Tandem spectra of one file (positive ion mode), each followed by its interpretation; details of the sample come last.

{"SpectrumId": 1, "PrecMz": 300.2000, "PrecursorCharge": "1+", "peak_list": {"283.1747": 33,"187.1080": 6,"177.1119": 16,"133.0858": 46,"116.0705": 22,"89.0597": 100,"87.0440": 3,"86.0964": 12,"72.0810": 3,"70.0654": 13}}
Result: The ion is C12H30NO7+. Estimated probability 1.00. Eluted at 50 s.
Assigned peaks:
  m/z 89.0597 C4H9O2+
  m/z 133.0858 C6H13O3+
  m/z 283.1747 C12H27O7+ (NH3 lost)

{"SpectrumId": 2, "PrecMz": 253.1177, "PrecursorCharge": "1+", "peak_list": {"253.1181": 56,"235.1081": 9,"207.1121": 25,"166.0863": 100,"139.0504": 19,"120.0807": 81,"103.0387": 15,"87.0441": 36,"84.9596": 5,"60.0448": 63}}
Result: Formula C12H16N2O4, ion [M+H]+. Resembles Ser-phe (NC(CO)C(=O)NC(Cc1ccccc1)C(=O)O) but not peak for peak; possibly an isomer. Compound class: Organic acids and derivatives / Carboxylic acids and derivatives. Eluted at 50 s.
Assigned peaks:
  m/z 60.0448 C2H6NO+
  m/z 120.0807 C8H10N+
  m/z 139.0504 C6H7N2O2+
  m/z 166.0863 C9H12NO2+ (C3H5NO2 lost)
  m/z 207.1121 C11H15N2O2+ (CH2O2 lost)
  m/z 235.1081 C12H15N2O3+ (H2O lost)
  m/z 253.1181 precursor

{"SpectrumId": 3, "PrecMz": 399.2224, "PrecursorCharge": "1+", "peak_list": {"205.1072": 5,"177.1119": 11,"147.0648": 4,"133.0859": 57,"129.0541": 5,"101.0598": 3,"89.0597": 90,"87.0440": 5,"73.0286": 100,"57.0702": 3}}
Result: Ion C17H35O10+, likely [M+H]+ of C17H34O10; structure open. Estimated probability 0.93. Eluted at 49 s.
Chance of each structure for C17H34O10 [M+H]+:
  0.17 O=COCCOCCOCCOCCOCCOCCOCCOCCO (in silico)
  0.15 O=C(O)CCOCCOCCOCCOCCOCCOCCOCCO
  0.68 none of these
Assigned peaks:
  m/z 73.0286 C3H5O2+
  m/z 87.0440 C4H7O2+
  m/z 89.0597 C4H9O2+
  m/z 129.0541 C6H9O3+
  m/z 133.0859 C6H13O3+
  m/z 177.1119 C8H17O4+
  m/z 205.1072 C9H17O5+

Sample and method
Source given for the study: environmental samples
Acquired on: Q Exactive
Preparation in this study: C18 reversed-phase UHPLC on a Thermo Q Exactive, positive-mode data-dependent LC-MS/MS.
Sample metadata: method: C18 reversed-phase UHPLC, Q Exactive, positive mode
Study: EMP 500 Metabolomics
